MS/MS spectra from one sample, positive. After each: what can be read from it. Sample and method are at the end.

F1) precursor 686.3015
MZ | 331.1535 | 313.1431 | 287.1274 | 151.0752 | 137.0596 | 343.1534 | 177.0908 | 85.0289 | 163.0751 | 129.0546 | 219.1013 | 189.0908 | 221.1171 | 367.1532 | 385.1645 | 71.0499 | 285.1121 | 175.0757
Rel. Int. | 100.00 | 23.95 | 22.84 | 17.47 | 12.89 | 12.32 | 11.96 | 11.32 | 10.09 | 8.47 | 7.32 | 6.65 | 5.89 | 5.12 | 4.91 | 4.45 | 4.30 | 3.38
annotation | C19H23O5+ | C19H21O4+ | C17H19O4+ | C9H11O2+ | C8H9O2+ | C20H23O5+ | C11H13O2+ | C4H5O2+ | C10H11O2+ | C6H9O3+ | C13H15O3+ | C12H13O2+ | C13H17O3+ | C22H23O5+ | C22H25O6+ | C4H7O+ | C17H17O4+ | -
Annotation: Ion C32H48NO15+, likely [M+NH4]+ of C32H44O15; structure open. Class: 2-arylbenzofuran flavonoids. (p = 1.00). Retention 257 s.
Candidates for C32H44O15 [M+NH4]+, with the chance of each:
  COc1cc(C2Oc3c(OC)cc(CCCO)cc3C2COC2OC(COC3OC(C)C(O)C(O)C3O)C(O)C(O)C2O)ccc1O 0.11
  COc1cc(C2Oc3c(OC)cc(CCCOC4OC(CO)C(O)C(O)C4O)cc3C2COC2OC(C)C(O)C(O)C2O)ccc1O 0.05
  COc1cc(C2Oc3c(OC)cc(CCCO)cc3C2COC2OC(CO)C(O)C(O)C2O)ccc1OC1OC(C)C(O)C(O)C1O (in silico) 0.05
  none of these 0.79

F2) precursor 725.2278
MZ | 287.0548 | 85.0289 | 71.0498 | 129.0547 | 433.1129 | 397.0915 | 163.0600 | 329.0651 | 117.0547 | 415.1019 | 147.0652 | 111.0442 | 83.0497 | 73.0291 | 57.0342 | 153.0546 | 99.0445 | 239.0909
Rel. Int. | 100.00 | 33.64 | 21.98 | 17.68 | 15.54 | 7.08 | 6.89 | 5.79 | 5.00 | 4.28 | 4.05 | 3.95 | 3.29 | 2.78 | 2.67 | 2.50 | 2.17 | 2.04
annotation | C15H11O6+ | C4H5O2+ | C4H7O+ | C6H9O3+ | C21H21O10+ | C21H17O8+ | C6H11O5+ | C17H13O7+ | C5H9O3+ | C21H19O9+ | C6H11O4+ | - | - | - | - | - | - | -
Annotation: Ion C33H41O18+, likely [M+H]+ of C33H40O18; structure open. Class: Flavonoids. (p = 0.99). Retention 263 s.
Candidates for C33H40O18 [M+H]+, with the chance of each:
  Kaempferol-3-Rhamnoside-4''-Rhamnoside-7-Rhamnoside, CC1OC(Oc2cc(O)c3c(=O)c(OC4OC(C)C(OC5OC(C)C(O)C(O)C5O)C(O)C4O)c(-c4ccc(O)cc4)oc3c2)C(O)C(O)C1O 0.05
  CC1OC(OC2C(C)OC(Oc3c(-c4ccc(O)cc4)oc4cc(O)cc(O)c4c3=O)C(OC3OC(C)C(O)C(O)C3O)C2O)C(O)C(O)C1O (in silico) 0.05
  CC1OC(Oc2cc(O)c3c(=O)c(OC4OC(C)C(O)C(O)C4OC4OC(C)C(O)C(O)C4O)c(-c4ccc(O)cc4)oc3c2)C(O)C(O)C1O 0.04
  none of these 0.86

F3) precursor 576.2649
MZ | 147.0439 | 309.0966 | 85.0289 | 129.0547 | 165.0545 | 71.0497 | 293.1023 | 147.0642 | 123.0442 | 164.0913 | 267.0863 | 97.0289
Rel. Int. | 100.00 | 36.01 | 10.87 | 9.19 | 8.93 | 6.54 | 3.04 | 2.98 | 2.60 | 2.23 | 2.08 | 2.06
annotation | C9H7O2+ | C15H17O7+ | C4H5O2+ | C6H9O3+ | C9H9O3+ | C4H7O+ | - | - | - | - | - | -
Annotation: Ion C26H42NO13+, likely [M+NH4]+ of C26H38O13; structure open. (p = 0.99). Retention 273 s.

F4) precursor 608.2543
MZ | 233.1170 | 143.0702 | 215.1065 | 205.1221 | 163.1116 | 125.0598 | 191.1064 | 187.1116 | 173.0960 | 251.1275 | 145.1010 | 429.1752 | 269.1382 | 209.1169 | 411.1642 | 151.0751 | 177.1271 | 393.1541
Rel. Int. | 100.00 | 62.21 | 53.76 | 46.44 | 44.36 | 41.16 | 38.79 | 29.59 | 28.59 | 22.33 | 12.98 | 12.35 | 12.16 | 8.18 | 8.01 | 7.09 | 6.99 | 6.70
annotation | C14H17O3+ | C7H11O3+ | C14H15O2+ | C13H17O2+ | C11H15O+ | C7H9O2+ | C12H15O2+ | C13H15O+ | C12H13O+ | C14H19O4+ | C11H13+ | C20H29O10+ (C6H13NO5 lost) | C14H21O5+ | C12H17O3+ | C20H27O9+ (C6H15NO6 lost) | C9H11O2+ | C12H17O+ | -
Annotation: Ion C26H42NO15+, likely [M+NH4]+ of C26H38O15; structure open. (p = 0.99). Retention 274 s.

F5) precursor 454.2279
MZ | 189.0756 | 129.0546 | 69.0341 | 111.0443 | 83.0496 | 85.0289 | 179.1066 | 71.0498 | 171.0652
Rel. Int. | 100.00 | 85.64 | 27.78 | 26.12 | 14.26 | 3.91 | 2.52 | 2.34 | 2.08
annotation | C8H13O5+ | C6H9O3+ | C4H5O+ | C6H7O2+ | C5H7O+ | - | - | - | -
Annotation: Ion C19H36NO11+, likely [M+NH4]+ of C19H32O11; structure open. Class: Fatty Acyls. (p = 0.98). Retention 276 s.

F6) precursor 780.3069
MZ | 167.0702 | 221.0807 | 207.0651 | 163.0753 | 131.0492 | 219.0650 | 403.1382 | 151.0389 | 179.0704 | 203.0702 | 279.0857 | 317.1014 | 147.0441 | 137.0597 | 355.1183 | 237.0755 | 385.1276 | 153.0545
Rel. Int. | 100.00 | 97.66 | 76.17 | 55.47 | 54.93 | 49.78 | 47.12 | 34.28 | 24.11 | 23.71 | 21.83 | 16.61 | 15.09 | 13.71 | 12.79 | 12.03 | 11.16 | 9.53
annotation | C9H11O3+ | C12H13O4+ | C11H11O4+ | C10H11O2+ | C9H7O+ | C12H11O4+ | C21H23O8+ | C8H7O3+ | C10H11O3+ | C12H11O3+ | C14H15O6+ | C17H17O6+ | C9H7O2+ | C8H9O2+ | C20H19O6+ | C12H13O5+ | C21H21O7+ | C8H9O3+
Annotation: Ion C37H50NO17+, likely [M+NH4]+ of C37H46O17; structure open. (p = 0.99). Retention 281 s.

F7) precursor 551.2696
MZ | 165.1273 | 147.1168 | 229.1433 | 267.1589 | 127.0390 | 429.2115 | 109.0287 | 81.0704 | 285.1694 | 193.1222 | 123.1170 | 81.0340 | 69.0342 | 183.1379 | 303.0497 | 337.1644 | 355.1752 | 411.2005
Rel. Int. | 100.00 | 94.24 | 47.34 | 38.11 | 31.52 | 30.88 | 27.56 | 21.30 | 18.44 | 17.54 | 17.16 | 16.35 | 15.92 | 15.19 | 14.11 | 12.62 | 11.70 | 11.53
annotation | C11H17O+ | C11H15+ | C12H21O4+ | C15H23O4+ | C6H7O3+ | C21H33O9+ (C4H10O4 lost) | C6H5O2+ | C6H9+ | C15H25O5+ | C12H17O2+ | C9H15+ | C5H5O+ | C4H5O+ | C11H19O2+ | C15H11O7+ | - | C18H27O7+ (C7H16O6 lost) | -
Annotation: Composition C25H43O13+; not identified further. (p = 0.93). Retention 287 s.

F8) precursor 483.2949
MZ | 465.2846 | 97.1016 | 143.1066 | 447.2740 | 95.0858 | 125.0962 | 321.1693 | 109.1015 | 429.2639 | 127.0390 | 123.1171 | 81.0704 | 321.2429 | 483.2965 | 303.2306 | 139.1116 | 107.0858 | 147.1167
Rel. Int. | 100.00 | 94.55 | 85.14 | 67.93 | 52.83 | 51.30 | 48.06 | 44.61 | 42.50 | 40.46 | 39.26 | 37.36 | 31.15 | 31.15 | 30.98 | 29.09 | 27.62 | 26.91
annotation | C26H41O7+ (H2O lost) | C7H13+ | C8H15O2+ | C26H39O6+ (2 H2O lost) | C7H11+ | C8H13O+ | C18H25O5+ (C8H18O3 lost) | C8H13+ | C26H37O5+ (3 H2O lost) | C6H7O3+ | C9H15+ | C6H9+ | C20H33O3+ (C6H10O5 lost) | C26H43O8+ (precursor) | - | C9H15O+ | C8H11+ | C11H15+
Annotation: Composition C26H43O8+; not identified further. (p = 0.95). Retention 291 s.

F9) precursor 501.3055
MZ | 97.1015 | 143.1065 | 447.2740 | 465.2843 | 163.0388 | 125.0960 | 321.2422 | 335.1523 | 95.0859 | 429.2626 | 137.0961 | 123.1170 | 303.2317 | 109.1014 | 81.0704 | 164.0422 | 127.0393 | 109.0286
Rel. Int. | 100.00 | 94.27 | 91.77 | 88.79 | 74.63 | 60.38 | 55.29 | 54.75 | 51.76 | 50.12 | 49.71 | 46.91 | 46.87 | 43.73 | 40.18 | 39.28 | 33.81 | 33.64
annotation | C7H13+ | C8H15O2+ | C26H39O6+ (3 H2O lost) | C26H41O7+ (2 H2O lost) | C9H7O3+ | C8H13O+ | C20H33O3+ (C6H12O6 lost) | - | C7H11+ | C26H37O5+ (H8O4 lost) | C9H13O+ | C9H15+ | C20H31O2+ (C6H14O7 lost) | C8H13+ | C6H9+ | - | C6H7O3+ | C6H5O2+
Annotation: Ion formula probably C26H45O9+. (p = 0.90). Retention 291 s.

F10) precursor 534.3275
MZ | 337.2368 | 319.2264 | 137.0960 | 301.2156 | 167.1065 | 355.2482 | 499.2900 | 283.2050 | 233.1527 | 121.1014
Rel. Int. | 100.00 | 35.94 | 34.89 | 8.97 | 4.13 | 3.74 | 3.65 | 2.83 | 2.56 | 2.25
annotation | C20H33O4+ (C6H15NO6 lost) | - | C9H13O+ | - | C10H15O2+ | - | - | - | - | -
Annotation: Ion C26H48NO10+, likely [M+NH4]+ of C26H44O10; structure open. (p = 0.93). Retention 299 s.

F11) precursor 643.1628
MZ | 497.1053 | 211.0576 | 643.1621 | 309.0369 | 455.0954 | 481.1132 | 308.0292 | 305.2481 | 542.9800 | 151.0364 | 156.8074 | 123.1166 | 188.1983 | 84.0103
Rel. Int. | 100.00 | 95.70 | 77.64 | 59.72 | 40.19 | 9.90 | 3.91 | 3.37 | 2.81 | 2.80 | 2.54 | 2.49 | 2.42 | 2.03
annotation | C23H22NaO11+ (C6H10O4 lost) | C8H12NaO5+ | C29H32NaO15+ (precursor) | C15H10NaO6+ | C21H20NaO10+ (C8H12O5 lost) | C25H21O10+ (C4H11NaO5 lost) | - | - | - | - | - | - | - | -
Annotation: Ion C29H32NaO15+, likely [M+Na]+ of C29H32O15; structure open. Class: Flavonoids. (p = 0.99). Retention 302 s.
Candidates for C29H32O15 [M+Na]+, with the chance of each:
  CC(=O)OC1C(C)OC(Oc2c(-c3ccc(O)cc3)oc3cc(OC4OC(C)C(O)C(O)C4O)cc(O)c3c2=O)C(O)C1O 0.20
  CC(=O)OC1C(O)C(C)OC(Oc2c(-c3ccc(O)cc3)oc3cc(OC4OC(C)C(O)C(O)C4O)cc(O)c3c2=O)C1O 0.16
  CC(=O)OC1C(Oc2c(-c3ccc(O)cc3)oc3cc(OC4OC(C)C(O)C(O)C4O)cc(O)c3c2=O)OC(C)C(O)C1O 0.05
  none of these 0.59

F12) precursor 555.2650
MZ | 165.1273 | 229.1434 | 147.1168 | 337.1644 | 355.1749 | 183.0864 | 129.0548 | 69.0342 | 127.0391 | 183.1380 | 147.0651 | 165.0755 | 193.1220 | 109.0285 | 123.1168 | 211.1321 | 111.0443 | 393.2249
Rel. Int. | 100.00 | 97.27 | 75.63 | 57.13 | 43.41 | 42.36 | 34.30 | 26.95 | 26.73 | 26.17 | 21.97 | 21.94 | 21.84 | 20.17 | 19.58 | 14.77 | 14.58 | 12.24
annotation | C11H17O+ | C12H21O4+ | C11H15+ | - | - | C6H15O6+ | C6H9O3+ | C4H5O+ | C6H7O3+ | C11H19O2+ | C6H11O4+ | C6H13O5+ | C12H17O2+ | C6H5O2+ | C9H15+ | C12H19O3+ | C6H7O2+ | -
Annotation: Ion C24H43O14+, likely [M+H]+ of C24H42O14; structure open. (p = 0.92). Retention 302 s.

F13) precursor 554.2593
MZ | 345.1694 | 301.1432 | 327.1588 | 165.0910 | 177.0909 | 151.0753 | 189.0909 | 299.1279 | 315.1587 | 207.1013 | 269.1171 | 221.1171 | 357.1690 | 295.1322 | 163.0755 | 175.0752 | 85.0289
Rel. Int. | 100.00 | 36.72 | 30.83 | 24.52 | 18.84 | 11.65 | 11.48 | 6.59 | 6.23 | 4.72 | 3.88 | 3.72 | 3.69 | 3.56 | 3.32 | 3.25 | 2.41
annotation | C20H25O5+ | C18H21O4+ | C20H23O4+ | C10H13O2+ | C11H13O2+ | C9H11O2+ | C12H13O2+ | C18H19O4+ | C19H23O4+ | C12H15O3+ | C17H17O3+ | - | C21H25O5+ (C6H15NO6 lost) | C19H19O3+ | C10H11O2+ | C11H11O2+ | C4H5O2+
Annotation: C27H36O11, [M+NH4]+, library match (level 2). SMILES COc1ccc(C2Oc3c(OC)cc(CCCO)cc3C2COC2OC(CO)C(O)C(O)C2O)cc1OC Regioisomers cannot be ruled out by MS2. Compound class: Phenylpropanoids and polyketides > 2-arylbenzofuran flavonoids. Retention 306 s.

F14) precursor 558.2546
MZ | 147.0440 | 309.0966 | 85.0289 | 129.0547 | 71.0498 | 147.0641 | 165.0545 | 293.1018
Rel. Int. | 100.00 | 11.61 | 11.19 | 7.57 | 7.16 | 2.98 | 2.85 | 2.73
annotation | C9H7O2+ | C15H17O7+ | C4H5O2+ | C6H9O3+ | C4H7O+ | - | - | -
Annotation: Ion C26H40NO12+, likely [M+NH4]+ of C26H36O12; structure open. (p = 0.84). Retention 311 s.

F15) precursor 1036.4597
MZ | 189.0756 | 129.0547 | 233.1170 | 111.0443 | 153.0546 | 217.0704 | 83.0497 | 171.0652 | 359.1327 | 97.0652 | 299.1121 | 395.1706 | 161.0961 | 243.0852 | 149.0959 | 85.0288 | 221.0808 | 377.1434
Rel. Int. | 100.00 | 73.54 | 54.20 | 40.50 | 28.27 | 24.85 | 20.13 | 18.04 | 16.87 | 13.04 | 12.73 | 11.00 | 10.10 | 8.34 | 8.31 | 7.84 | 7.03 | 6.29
annotation | C8H13O5+ | C6H9O3+ | C14H17O3+ | C6H7O2+ | C8H9O3+ | C9H13O6+ | C5H7O+ | C8H11O4+ | C16H23O9+ | C6H9O+ | C14H19O7+ | C20H27O8+ | C11H13O+ | - | C10H13O+ | C4H5O2+ | C12H13O4+ | C16H25O10+
Annotation: Ion C47H74NO24+, likely [M+NH4]+ of C47H70O24; structure open. (p = 0.91). Retention 314 s.

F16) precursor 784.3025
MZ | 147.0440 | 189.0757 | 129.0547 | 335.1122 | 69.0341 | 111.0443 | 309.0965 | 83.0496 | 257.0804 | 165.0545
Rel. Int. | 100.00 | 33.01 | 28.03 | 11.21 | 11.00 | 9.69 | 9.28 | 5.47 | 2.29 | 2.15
annotation | C9H7O2+ | C8H13O5+ | C6H9O3+ | C17H19O7+ | C4H5O+ | C6H7O2+ | C15H17O7+ | C5H7O+ | - | -
Annotation: Ion C36H50NO18+, likely [M+NH4]+ of C36H46O18; structure open. (p = 0.98). Retention 315 s.

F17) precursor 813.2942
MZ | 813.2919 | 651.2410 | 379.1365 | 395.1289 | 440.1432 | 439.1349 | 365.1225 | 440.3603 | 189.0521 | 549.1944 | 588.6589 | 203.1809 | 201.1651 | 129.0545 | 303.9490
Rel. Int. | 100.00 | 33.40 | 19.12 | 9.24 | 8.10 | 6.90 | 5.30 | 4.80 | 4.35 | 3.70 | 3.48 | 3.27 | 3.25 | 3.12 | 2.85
annotation | C39H50NaO17+ (precursor) | C33H40NaO12+ (C6H10O5 lost) | C17H24NaO8+ | C26H19O4+ | C22H25NaO8+• | C22H24NaO8+ | C18H21O8+ | - | C9H10NaO3+ | C25H34NaO12+ | - | - | - | C6H9O3+ | -
Annotation: Ion C39H50NaO17+, likely [M+Na]+ of C39H50O17; structure open. Class: Lignan glycosides. (p = 0.96). Retention 321 s.
Candidates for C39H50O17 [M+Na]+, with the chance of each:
  COc1cc(C2OCC3C(c4cc(OC)c(OC(CO)Cc5cc(OC)c(OC6OC(CO)C(O)C(O)C6O)c(OC)c5)c(OC)c4)OCC23)cc(OC)c1O (in silico) 0.09
  COc1cc(C2OCC3C(c4cc(OC)c(OC(CO)Cc5ccc(OC)c(OC6OC(CO)C(O)C(O)C6O)c5OC)c(OC)c4)OCC23)cc(OC)c1O (in silico) 0.06
  COc1cc(C2OCC3C(c4cc(OC)c(OC(C)C(O)c5cc(OC)c(OC6OC(CO)C(O)C(O)C6O)c(OC)c5)c(OC)c4)OCC23)cc(OC)c1O (in silico) 0.04
  none of these 0.81

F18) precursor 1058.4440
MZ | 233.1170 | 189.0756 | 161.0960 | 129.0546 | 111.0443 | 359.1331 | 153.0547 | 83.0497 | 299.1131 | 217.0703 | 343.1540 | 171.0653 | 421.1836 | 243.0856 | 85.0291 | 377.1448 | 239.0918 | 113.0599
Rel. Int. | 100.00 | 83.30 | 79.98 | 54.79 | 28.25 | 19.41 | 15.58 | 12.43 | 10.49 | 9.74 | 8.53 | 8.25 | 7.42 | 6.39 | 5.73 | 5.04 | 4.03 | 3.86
annotation | C14H17O3+ | C8H13O5+ | C11H13O+ | C6H9O3+ | C6H7O2+ | C16H23O9+ | C8H9O3+ | C5H7O+ | C14H19O7+ | C9H13O6+ | C20H23O5+ | C8H11O4+ | C20H30NaO8+ | C11H15O6+ | C4H5O2+ | C16H25O10+ | C12H15O5+ | -
Annotation: Composition C47H73NNaO24+; not identified further. This ion alone may not settle the call. (p = 0.91). Retention 324 s.

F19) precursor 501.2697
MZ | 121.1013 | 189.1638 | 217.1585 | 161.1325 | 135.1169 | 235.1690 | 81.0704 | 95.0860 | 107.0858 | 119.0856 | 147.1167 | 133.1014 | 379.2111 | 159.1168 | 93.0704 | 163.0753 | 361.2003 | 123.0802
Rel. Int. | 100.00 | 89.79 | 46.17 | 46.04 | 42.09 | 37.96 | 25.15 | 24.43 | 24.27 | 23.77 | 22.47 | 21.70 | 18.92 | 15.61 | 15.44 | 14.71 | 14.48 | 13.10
annotation | C9H13+ | C14H21+ | C15H21O+ | C12H17+ | C10H15+ | C15H23O2+ | C6H9+ | C7H11+ | C8H11+ | C9H11+ | C11H15+ | C10H13+ | C21H31O6+ (C5H6N4 lost) | C12H15+ | C7H9+ | C10H11O2+ | C21H29O5+ (C5H8N4O lost) | C8H11O+
Annotation: Composition C26H37N4O6+; not identified further. This ion alone may not settle the call. (p = 0.91). Retention 331 s.

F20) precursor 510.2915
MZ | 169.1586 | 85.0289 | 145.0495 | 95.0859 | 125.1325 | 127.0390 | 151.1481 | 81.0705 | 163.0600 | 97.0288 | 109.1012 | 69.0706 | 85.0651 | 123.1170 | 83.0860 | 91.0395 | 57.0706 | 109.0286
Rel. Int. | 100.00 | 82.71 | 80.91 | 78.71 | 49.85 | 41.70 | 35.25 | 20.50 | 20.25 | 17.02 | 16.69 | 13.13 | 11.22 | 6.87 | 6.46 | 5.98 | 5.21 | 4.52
annotation | C11H21O+ | C4H5O2+ | C6H9O4+ | C7H11+ | C9H17+ | C6H7O3+ | C11H19+ | C6H9+ | C6H11O5+ | C5H5O2+ | C8H13+ | C5H9+ | C5H9O+ | C9H15+ | C6H11+ | C3H7O3+ | C4H9+ | C6H5O2+
Annotation: Ion C23H44NO11+, likely [M+NH4]+ of C23H40O11; structure open. (p = 0.94). Retention 340 s.

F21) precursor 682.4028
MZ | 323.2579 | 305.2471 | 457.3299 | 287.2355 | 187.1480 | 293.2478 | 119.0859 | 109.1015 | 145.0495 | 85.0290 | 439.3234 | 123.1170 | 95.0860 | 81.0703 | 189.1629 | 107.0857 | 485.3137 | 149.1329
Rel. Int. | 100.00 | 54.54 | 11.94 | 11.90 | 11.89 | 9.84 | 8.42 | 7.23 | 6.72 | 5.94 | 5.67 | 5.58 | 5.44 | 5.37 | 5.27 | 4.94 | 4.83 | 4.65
annotation | C20H35O3+ | C20H33O2+ | C29H45O4+ | - | C14H19+ | C19H33O2+ | C9H11+ | C8H13+ | C6H9O4+ | C4H5O2+ | - | C9H15+ | C7H11+ | C6H9+ | C14H21+ | C8H11+ | - | C11H17+
Annotation: Ion C32H60NO14+, likely [M+NH4]+ of C32H56O14; structure open. (p = 0.92). Retention 342 s.

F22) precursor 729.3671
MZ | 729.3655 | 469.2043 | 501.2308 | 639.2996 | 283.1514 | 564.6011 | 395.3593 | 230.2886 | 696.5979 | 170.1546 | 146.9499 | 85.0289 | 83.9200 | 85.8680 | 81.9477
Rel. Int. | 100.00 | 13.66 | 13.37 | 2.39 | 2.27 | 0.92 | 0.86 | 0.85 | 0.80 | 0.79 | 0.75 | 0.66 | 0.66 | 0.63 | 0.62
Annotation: No confident match or formula. Retention 356 s.

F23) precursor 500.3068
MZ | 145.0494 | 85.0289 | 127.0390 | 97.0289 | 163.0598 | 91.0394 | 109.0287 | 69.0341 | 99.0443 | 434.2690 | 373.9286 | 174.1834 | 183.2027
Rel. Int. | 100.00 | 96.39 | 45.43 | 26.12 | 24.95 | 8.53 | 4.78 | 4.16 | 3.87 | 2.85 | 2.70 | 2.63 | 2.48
annotation | C6H9O4+ | C4H5O2+ | C6H7O3+ | C5H5O2+ | C6H11O5+ | C3H7O3+ | C6H5O2+ | C4H5O+ | - | - | - | - | -
Annotation: Ion C22H46NO11+, likely [M+NH4]+ of C22H42O11; structure open. Class: Fatty Acyls. (p = 0.99). Retention 366 s.
Candidates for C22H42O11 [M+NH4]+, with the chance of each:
  decyl beta-maltopyranoside, CCCCCCCCCCOC1OC(CO)C(OC2OC(CO)C(O)C(O)C2O)C(O)C1O 0.10
  CCCCCCCCCCOC1OC(CO)C(O)C(O)C1OC1OC(CO)C(O)C(O)C1O 0.07
  none of these 0.83

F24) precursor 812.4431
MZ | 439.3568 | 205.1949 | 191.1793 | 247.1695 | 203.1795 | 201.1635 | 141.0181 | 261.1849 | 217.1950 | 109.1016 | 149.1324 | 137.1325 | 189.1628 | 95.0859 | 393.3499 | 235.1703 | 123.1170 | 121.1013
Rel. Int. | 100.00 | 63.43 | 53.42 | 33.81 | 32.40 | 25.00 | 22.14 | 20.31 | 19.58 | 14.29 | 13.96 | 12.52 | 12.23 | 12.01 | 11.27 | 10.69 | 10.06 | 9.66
annotation | C30H47O2+ | C15H25+ | C14H23+ | C16H23O2+ | C15H23+ | C15H21+ | C6H5O4+ | C17H25O2+ | C16H25+ | C8H13+ | C11H17+ | C10H17+ | - | C7H11+ | - | C15H23O2+ | C9H15+ | C9H13+
Annotation: Ion C41H66NO15+, likely [M+NH4]+ of C41H62O15; structure open. (p = 0.94). Retention 376 s.
Candidates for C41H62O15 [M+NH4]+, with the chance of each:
  Betavulgaroside IV, CC1(C)CCC2(C(=O)O)CCC3(C)C(=CCC4C5(C)CCC(OC6OC(C(=O)O)C(O)C(OC(OCC(=O)O)C(O)C(=O)O)C6O)C(C)(C)C5CCC43C)C2C1 0.43
  CC1C(OC2OC(C(=O)O)C(O)C(O)C2OC2OC(C(=O)O)C(O)C(O)C2O)CCC2(C)C1CCC1(C)C2CC=C2C3CC(C)(C(=O)O)CCC3(C)CCC21C 0.07
  none of these 0.50

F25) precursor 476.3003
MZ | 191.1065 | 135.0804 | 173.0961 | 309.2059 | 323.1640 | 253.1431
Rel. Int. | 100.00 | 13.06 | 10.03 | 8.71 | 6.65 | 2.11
annotation | C12H15O2+ | C9H11O+ | C12H13O+ | C18H29O4+ (C9H13NO2 lost) | - | -
Annotation: Composition C27H42NO6+; not identified further. (p = 1.00). Retention 483 s.

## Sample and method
Organism: Amelanchier arborea
Instrument: Orbitrap Fusion
Study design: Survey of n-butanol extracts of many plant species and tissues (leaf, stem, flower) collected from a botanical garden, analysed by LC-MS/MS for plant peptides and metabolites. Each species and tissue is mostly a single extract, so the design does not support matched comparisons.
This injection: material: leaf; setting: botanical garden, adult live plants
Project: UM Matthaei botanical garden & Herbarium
